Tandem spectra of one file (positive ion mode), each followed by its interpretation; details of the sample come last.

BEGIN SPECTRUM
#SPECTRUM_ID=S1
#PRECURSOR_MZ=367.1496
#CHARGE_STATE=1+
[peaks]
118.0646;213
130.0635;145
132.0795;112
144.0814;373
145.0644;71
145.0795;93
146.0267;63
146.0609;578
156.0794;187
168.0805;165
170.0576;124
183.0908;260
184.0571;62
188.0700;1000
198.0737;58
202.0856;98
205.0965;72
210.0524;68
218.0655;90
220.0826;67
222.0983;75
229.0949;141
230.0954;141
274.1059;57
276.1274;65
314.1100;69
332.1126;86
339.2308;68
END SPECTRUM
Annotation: [M+H]+ of C17H22N2O7. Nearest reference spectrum 1-beta-D-Glucopyranosyl-L-tryptophan, NC(Cc1cn(C2OC(CO)C(O)C(O)C2O)c2ccccc12)C(=O)O; the fit is partial, so an isomer is as likely. tR 45 s.
Peak assignments: 118.0646 C8H8N+; 144.0814 C10H10N+; 146.0609 C9H8NO+; 168.0805 C12H10N+; 170.0576 C8H10O4+•; 183.0908 C12H11N2+; 188.0700 C11H10NO2+; 202.0856 C12H12NO2+; 218.0655 C8H12NO6+; 220.0826 C8H14NO6+; 229.0949 C10H15NO5+•; 332.1126 C17H18NO6+ (loss of H2O + NH3)

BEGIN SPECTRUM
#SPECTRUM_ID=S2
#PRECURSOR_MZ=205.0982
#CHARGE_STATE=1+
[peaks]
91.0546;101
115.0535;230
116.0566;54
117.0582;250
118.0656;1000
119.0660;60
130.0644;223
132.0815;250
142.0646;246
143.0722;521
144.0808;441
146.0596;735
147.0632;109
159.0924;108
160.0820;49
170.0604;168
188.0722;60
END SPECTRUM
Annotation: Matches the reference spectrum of Tryptophan. Formula C11H12N2O2, ion [M+H]+, structure NC(Cc1c[nH]c2ccccc12)C(=O)O. tR 48 s.
Peak assignments: 91.0546 C7H7+; 115.0535 C9H7+ (loss of C2H6N2O2); 117.0582 C8H7N+•; 118.0656 C8H8N+ (*c1c[nH]c2ccccc12); 130.0644 C9H8N+ indolylmethyl (quinolinium); 132.0815 C9H10N+ (*Cc1c[nH]c2ccccc12); 142.0646 C10H8N+ (loss of CH5NO2); 143.0722 C10H9N+•; 144.0808 C10H10N+ (loss of CH3NO2); 146.0596 C9H8NO+ (loss of C2H5NO); 159.0924 C10H11N2+ tryptophan immonium; 170.0604 C11H8NO+ (loss of H2O + NH3); 188.0722 C11H10NO2+ (loss of NH3)

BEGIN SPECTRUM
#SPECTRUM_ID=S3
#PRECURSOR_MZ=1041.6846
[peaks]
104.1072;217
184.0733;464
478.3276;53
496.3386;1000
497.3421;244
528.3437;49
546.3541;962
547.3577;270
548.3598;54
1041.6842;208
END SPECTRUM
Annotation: No annotation. tR 395 s.

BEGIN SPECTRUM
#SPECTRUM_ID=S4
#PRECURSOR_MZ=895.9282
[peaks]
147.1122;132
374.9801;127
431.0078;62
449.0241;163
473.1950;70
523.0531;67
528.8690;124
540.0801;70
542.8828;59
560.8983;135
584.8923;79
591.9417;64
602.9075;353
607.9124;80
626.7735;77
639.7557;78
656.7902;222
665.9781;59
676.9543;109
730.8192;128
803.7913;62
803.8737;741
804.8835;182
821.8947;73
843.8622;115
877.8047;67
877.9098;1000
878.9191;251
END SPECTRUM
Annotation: Unknown. tR 32 s.

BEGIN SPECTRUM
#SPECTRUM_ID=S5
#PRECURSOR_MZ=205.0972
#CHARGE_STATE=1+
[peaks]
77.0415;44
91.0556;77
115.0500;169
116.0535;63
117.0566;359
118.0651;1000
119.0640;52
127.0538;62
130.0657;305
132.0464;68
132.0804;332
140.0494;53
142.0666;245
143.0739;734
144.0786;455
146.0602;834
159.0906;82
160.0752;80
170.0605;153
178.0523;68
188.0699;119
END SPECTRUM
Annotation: Putatively Tryptophan (C11H12N2O2, [M+H]+): NC(Cc1c[nH]c2ccccc12)C(=O)O Regioisomers cannot be ruled out by MS2. tR 61 s.
Peak assignments: 91.0556 C7H7+; 115.0500 C4H7N2O2+ (loss of C7H6); 117.0566 C8H7N+•; 118.0651 C8H8N+ (*c1c[nH]c2ccccc12); 127.0538 C10H7+ (loss of CH6N2O2); 130.0657 C9H8N+ indolylmethyl (quinolinium); 132.0804 C9H10N+ (*Cc1c[nH]c2ccccc12); 142.0666 C10H8N+ (loss of CH5NO2); 143.0739 C10H9N+•; 146.0602 C9H8NO+ (loss of C2H5NO); 170.0605 C11H8NO+ (loss of H2O + NH3); 188.0699 C11H10NO2+ (loss of NH3)

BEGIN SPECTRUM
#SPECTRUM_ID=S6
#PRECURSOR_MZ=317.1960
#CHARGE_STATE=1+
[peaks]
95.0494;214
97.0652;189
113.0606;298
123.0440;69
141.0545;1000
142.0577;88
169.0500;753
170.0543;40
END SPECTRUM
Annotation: C16H29O6+; most likely C16H28O6 as [M+H]+. No structure assigned. tR 349 s.
Peak assignments: 95.0494 C6H7O+; 97.0652 C6H9O+; 113.0606 C6H9O2+; 123.0440 C7H7O2+; 141.0545 C7H9O3+; 169.0500 C8H9O4+

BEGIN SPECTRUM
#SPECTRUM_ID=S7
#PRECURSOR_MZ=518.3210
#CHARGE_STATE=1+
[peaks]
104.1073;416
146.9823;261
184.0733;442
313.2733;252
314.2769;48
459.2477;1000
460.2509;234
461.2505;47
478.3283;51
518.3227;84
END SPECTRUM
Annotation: Level 3: C24H50NO7P | [M+Na]+ | LPC 16:0 or isomer. tR 395 s.
Peak assignments: 104.1073 C5H14NO+; 146.9823 C2H5NaO4P+; 313.2733 C19H37O3+; 459.2477 C21H41NaO7P+ (loss of C3H9N); 518.3227 precursor

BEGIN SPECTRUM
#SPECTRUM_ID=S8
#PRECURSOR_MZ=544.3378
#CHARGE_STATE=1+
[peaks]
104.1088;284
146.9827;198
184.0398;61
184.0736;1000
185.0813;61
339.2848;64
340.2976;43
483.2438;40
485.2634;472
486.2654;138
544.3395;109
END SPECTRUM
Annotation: Ion formula C26H52NNaO7P+; adduct and structure open. tR 413 s.
Peak assignments: 146.9827 C2H5NaO4P+; 185.0813 C9H13O4+; 485.2634 C23H43NaO7P+ (loss of C3H9N); 544.3395 precursor

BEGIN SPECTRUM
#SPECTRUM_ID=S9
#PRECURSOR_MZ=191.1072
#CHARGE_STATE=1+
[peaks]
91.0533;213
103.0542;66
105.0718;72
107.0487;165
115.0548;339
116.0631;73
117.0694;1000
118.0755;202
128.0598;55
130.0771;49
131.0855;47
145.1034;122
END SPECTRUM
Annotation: Ion formula C12H15O2+; adduct and structure open. tR 244 s.
Peak assignments: 91.0533 C7H7+; 103.0542 C8H7+ (loss of C4H8O2); 107.0487 C7H7O+ (loss of C5H8O); 115.0548 C9H7+ (loss of C3H8O2); 117.0694 C9H9+ (loss of C3H6O2); 131.0855 C10H11+ (loss of C2H4O2)

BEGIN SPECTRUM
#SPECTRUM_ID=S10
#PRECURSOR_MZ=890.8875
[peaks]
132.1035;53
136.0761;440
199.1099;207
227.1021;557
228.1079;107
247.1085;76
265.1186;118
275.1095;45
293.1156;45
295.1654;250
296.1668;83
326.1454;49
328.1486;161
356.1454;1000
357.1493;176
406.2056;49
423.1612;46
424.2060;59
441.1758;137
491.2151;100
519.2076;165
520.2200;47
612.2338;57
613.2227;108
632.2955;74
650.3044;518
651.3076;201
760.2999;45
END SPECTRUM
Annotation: Not annotated. tR 233 s.

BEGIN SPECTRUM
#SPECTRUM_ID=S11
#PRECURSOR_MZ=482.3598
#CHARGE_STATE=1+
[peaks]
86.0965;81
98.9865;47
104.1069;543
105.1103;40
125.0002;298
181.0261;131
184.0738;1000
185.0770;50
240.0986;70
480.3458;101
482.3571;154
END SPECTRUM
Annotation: C24H52NO6P, [M+H]+: LPC O-16:0 or an isomer (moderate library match). tR 409 s.
Peak assignments: 86.0965 C5H12N+; 104.1069 C5H14NO+; 125.0002 C2H6O4P+; 184.0738 C5H15NO4P+; 482.3571 precursor

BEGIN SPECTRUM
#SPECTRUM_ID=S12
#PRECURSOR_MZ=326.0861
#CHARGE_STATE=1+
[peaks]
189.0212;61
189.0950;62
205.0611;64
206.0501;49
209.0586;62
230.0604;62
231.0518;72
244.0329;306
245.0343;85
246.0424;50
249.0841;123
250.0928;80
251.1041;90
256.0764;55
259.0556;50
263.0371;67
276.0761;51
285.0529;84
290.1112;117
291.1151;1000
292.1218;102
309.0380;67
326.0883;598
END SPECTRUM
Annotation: C18H13ClFN3, [M+H]+: Midazolam or an isomer (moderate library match). Cc1ncc2n1-c1ccc(Cl)cc1C(c1ccccc1F)=NC2. tR 241 s.
Peak assignments: 189.0212 C10H6ClN2+; 244.0329 C14H8ClFN+ (loss of C4H6N2); 249.0841 C16H10FN2+ (loss of C2H4ClN); 290.1112 C18H13FN3+ (loss of HCl); 291.1151 C18H14FN3+•; 326.0883 precursor

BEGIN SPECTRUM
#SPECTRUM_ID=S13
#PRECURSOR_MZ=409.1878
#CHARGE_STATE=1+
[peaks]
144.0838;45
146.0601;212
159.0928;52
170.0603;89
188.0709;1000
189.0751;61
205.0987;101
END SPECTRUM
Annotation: Ion formula C22H25N4O4+; adduct and structure open. Class: Indoles and derivatives. tR 54 s.
Ranked candidates for C11H12N2O2 [2M+H]+: Tryptophan, NC(Cc1c[nH]c2ccccc12)C(=O)O, p=0.30; not listed, p=0.70
Peak assignments: 146.0601 C9H8NO+; 159.0928 C10H11N2+; 170.0603 C11H8NO+; 188.0709 C11H10NO2+; 205.0987 C11H13N2O2+

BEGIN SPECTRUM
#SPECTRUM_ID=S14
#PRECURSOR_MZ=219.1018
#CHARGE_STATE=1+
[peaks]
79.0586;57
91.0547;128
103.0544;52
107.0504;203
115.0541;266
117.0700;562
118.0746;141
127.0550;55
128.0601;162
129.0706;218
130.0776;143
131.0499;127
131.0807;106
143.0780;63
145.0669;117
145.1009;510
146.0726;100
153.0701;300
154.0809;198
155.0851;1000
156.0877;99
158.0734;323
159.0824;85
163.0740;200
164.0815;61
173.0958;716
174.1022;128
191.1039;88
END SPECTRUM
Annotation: C13H15O3+; most likely C13H14O3 as [M+H]+. No structure assigned. tR 241 s.
Ranked candidates for C13H14O3 [M+H]+: 2-(2-methyl-3-oxo-1,2-dihydroinden-5-yl)propanoic acid, CC1Cc2ccc(C(C)C(=O)O)cc2C1=O, p=0.13; not listed, p=0.87
Peak assignments: 91.0547 C7H7+; 103.0544 C8H7+; 107.0504 C7H7O+; 115.0541 C9H7+; 117.0700 C9H9+; 127.0550 C10H7+ (loss of C3H8O3); 129.0706 C10H9+ (loss of C3H6O3); 130.0776 C10H10+•; 131.0499 C9H7O+ (loss of C4H8O2); 145.1009 C11H13+ (loss of C2H2O3); 146.0726 C10H10O+•; 153.0701 C12H9+ (loss of CH6O3); 155.0851 C12H11+ (loss of CH2O2 + H2O); 158.0734 C11H10O+•; 173.0958 C12H13O+ (loss of CH2O2)

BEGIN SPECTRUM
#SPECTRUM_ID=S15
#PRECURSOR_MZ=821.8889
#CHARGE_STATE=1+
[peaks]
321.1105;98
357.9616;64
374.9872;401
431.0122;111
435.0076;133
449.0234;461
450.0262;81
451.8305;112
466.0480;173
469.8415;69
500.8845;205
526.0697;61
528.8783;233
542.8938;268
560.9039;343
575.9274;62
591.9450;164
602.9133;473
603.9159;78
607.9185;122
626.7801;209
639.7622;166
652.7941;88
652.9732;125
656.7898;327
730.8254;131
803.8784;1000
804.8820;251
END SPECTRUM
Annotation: Level 3: C19H26I3N3O9 | [M+H]+ | Iohexol or isomer | CC(=O)N(CC(O)CO)c1c(I)c(C(=O)NCC(O)CO)c(I)c(C(=O)NCC(O)CO)c1I. tR 24 s.

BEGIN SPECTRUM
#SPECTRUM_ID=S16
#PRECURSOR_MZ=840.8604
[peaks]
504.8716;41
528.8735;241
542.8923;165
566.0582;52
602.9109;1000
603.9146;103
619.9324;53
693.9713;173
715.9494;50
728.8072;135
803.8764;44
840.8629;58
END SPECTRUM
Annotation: Not annotated. tR 31 s.

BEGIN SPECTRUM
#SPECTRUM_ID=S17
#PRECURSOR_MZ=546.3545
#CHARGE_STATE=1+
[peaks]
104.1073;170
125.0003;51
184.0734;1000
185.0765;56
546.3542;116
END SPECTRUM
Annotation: [M+H]+ of LPC 20:3, C28H52NO7P (rule-based lipid annotation). tR 395 s.
Peak assignments: 104.1073 C5H14NO+; 125.0003 C2H6O4P+; 184.0734 C5H15NO4P+; 546.3542 precursor

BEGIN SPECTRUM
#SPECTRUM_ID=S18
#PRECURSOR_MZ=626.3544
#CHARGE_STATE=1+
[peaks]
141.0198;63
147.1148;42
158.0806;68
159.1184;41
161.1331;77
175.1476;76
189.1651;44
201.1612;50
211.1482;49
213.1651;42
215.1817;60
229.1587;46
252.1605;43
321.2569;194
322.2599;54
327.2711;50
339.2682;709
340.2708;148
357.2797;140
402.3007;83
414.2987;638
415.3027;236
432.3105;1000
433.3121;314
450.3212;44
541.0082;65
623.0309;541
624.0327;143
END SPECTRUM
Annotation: C32H52NO11+; most likely C32H51NO11 as [M+H]+. No structure assigned. tR 290 s.
Ranked candidates for C32H51NO11 [M+H]+: Glycochenodeoxycholic acid 3-glucuronide, CC(CCC(=O)NCC(=O)O)C1CCC2C3C(O)CC4CC(OC5OC(C(=O)O)C(O)C(O)C5O)CCC4(C)C3CCC12C, p=0.23; CC(CCC(=O)NCC(=O)O)C1CCC2C3CCC4CC(OC5OC(C(=O)O)C(O)C(O)C5O)CCC4(C)C3CC(O)C12C (in silico), p=0.08; not listed, p=0.69
Peak assignments: 141.0198 C6H5O4+; 158.0806 C7H12NO3+; 159.1184 C12H15+; 161.1331 C12H17+; 175.1476 C13H19+; 189.1651 C14H21+; 211.1482 C16H19+; 213.1651 C16H21+; 229.1587 C16H21O+; 252.1605 C14H22NO3+; 321.2569 C24H33+; 327.2711 C23H35O+; 339.2682 C24H35O+; 357.2797 C24H37O2+; 402.3007 C25H40NO3+; 432.3105 C26H42NO4+; 450.3212 C26H44NO5+

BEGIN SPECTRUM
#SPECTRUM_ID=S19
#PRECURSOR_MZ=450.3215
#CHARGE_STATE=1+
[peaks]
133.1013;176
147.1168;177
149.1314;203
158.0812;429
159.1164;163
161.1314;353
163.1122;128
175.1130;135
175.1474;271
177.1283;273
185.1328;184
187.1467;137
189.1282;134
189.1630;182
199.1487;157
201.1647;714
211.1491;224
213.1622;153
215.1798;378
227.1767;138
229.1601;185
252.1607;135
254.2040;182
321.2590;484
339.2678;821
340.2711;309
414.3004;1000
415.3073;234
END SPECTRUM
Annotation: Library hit: Glycoursodeoxycholic acid; C26H43NO5; [M+H]+; CC(CCC(=O)NCC(=O)O)C1CCC2C3C(O)CC4CC(O)CCC4(C)C3CCC12C. Ambiguous: glycodeoxycholic acid (CC(CCC(=O)NCC(=O)O)C1CCC2C3CCC4CC(O)CCC4(C)C3CC(O)C12C) fits too. tR 319 s.
Peak assignments: 133.1013 C10H13+; 147.1168 C11H15+; 158.0812 C7H12NO3+; 159.1164 C12H15+; 163.1122 C11H15O+; 175.1474 C13H19+; 177.1283 C12H17O+; 185.1328 C14H17+; 189.1282 C13H17O+; 189.1630 C14H21+; 199.1487 C15H19+; 201.1647 C15H21+; 211.1491 C16H19+; 215.1798 C16H23+; 229.1601 C16H21O+; 252.1607 C14H22NO3+; 321.2590 C24H33+; 339.2678 C24H35O+; 414.3004 C26H40NO3+ (loss of 2 H2O)

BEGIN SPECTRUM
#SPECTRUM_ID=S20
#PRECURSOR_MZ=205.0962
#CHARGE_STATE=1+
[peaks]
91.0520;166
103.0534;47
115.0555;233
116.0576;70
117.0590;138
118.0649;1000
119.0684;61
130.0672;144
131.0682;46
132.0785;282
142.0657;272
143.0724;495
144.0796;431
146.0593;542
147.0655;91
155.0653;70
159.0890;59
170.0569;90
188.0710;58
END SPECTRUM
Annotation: Neutral formula C11H12N2O2 ([M+H]+); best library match Tryptophan, SMILES NC(Cc1c[nH]c2ccccc12)C(=O)O. tR 59 s.
Peak assignments: 103.0534 C8H7+; 115.0555 C9H7+ (loss of C2H6N2O2); 118.0649 C8H8N+ (*c1c[nH]c2ccccc12); 142.0657 C10H8N+ (loss of CH5NO2); 143.0724 C10H9N+•; 146.0593 C9H8NO+ (loss of C2H5NO)

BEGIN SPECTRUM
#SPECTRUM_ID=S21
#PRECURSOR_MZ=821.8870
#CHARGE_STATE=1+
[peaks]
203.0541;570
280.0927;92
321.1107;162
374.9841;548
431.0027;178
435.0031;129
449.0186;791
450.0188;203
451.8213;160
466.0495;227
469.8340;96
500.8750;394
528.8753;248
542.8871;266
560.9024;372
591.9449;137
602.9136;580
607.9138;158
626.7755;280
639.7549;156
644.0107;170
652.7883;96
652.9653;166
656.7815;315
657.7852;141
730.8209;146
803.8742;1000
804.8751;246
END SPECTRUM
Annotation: Level 4: . tR 19 s.

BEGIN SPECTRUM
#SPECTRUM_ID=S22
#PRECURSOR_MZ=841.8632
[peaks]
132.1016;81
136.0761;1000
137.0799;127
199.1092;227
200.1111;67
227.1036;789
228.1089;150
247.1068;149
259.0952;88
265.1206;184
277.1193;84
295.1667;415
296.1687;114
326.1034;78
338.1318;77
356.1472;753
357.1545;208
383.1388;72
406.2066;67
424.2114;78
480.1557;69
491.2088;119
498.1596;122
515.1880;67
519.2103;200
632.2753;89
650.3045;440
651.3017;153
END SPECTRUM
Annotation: Not annotated. tR 231 s.

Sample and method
Sample origin: Homo sapiens
Mass spectrometer: maXis
Sample metadata: material: plasma
Title: S aureus infection biomarkers
Accession: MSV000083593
